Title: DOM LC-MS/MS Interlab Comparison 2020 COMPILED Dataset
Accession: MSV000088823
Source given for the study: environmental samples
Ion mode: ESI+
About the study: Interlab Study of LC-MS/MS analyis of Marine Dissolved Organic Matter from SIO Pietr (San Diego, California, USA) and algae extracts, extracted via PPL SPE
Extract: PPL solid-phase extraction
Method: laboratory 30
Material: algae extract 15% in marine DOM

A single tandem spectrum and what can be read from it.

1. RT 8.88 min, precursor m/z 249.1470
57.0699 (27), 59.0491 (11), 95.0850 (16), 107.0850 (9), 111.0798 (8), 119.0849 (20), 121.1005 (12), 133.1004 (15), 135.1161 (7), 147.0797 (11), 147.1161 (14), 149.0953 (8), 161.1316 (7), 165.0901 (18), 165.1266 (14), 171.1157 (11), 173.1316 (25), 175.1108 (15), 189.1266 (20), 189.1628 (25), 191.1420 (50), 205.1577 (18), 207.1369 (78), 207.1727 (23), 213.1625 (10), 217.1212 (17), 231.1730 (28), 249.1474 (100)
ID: Composition C15H21O3+; not identified further. (p = 1.00).
Annotated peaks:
m/z 57.0699 C4H9+
m/z 59.0491 C3H7O+
m/z 95.0850 C7H11+
m/z 107.0850 C8H11+
m/z 111.0798 C7H11O+
m/z 119.0849 C9H11+
m/z 121.1005 C9H13+
m/z 133.1004 C10H13+
m/z 135.1161 C10H15+
m/z 147.0797 C10H11O+
m/z 147.1161 C11H15+
m/z 149.0953 C10H13O+
m/z 161.1316 C12H17+ (loss of C3H4O3)
m/z 165.0901 C10H13O2+ (loss of C5H8O)
m/z 165.1266 C11H17O+ (loss of C4H4O2)
m/z 171.1157 C13H15+ (loss of C2H6O3)
m/z 173.1316 C13H17+ (loss of C2H4O3)
m/z 175.1108 C12H15O+ (loss of C3H6O2)
m/z 189.1266 C13H17O+ (loss of C2H4O2)
m/z 191.1420 C13H19O+ (loss of C2H2O2)
m/z 205.1577 C14H21O+ (loss of CO2)
m/z 207.1369 C13H19O2+ (loss of C2H2O)
m/z 217.1212 C14H17O2+ (loss of CH4O)
m/z 249.1474 C15H21O3+ (precursor)
